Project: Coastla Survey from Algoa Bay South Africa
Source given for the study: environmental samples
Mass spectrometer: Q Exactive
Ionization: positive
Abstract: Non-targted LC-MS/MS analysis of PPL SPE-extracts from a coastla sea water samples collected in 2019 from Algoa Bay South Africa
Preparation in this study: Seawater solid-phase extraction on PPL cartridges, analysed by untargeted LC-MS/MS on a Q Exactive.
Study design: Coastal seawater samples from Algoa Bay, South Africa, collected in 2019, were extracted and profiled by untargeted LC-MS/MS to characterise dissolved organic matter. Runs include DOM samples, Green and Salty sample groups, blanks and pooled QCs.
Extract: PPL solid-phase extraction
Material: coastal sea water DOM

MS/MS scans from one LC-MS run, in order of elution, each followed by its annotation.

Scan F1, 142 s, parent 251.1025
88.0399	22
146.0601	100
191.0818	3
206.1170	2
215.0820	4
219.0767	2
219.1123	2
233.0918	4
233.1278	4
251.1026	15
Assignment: Likely formula C12H14N2O4 ([M+H]+, ion C12H15N2O4+). Estimated probability 0.80.
Possible structures for C12H14N2O4 [M+H]+ (probability): COC(=O)C(N)CC1(O)C(=O)Nc2ccccc21 (in silico): 10% | not listed: 90%
Peak formulas, by exact mass: 88.0399 C3H6NO2+ | 146.0601 C9H8NO+ | 251.1026 precursor

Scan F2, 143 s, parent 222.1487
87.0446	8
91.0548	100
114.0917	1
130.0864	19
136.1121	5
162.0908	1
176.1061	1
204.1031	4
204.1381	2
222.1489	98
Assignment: Ion formula C13H20NO2+; adduct and structure open. Estimated probability 1.00.
Peak formulas, by exact mass: 87.0446 C4H7O2+ | 91.0548 C7H7+ | 130.0864 C6H12NO2+ | 136.1121 C9H14N+ | 222.1489 precursor

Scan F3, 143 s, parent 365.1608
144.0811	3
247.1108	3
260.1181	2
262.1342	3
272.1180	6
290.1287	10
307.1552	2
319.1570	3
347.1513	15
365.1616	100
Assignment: Likely formula C20H20N4O3 ([M+H]+, ion C20H21N4O3+). Estimated probability 0.87.
Peak formulas, by exact mass: 144.0811 C10H10N+ | 260.1181 C17H14N3+ | 262.1342 C17H16N3+ | 272.1180 C18H14N3+ | 290.1287 C18H16N3O+ | 307.1552 C18H19N4O+ | 347.1513 C20H19N4O2+ | 365.1616 precursor

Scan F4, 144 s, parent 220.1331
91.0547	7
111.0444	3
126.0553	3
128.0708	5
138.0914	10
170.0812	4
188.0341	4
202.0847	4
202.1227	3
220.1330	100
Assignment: Ion formula C13H18NO2+; adduct and structure open. Estimated probability 1.00.
Peak formulas, by exact mass: 91.0547 C7H7+ | 111.0444 C6H7O2+ | 126.0553 C6H8NO2+ | 128.0708 C6H10NO2+ | 138.0914 C8H12NO+ | 202.1227 C13H16NO+ | 220.1330 precursor

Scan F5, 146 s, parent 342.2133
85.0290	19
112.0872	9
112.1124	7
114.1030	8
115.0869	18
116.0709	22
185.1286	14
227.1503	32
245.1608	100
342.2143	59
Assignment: Likely formula C15H27N5O4 ([M+H]+, ion C15H28N5O4+). Estimated probability 0.99.
Peak formulas, by exact mass: 85.0290 C4H5O2+ | 112.0872 C5H10N3+ | 112.1124 C7H14N+ | 114.1030 C5H12N3+ | 115.0869 C5H11N2O+ | 116.0709 C5H10NO2+ | 185.1286 C9H17N2O2+ | 227.1503 C10H19N4O2+ | 245.1608 C10H21N4O3+ | 342.2143 precursor
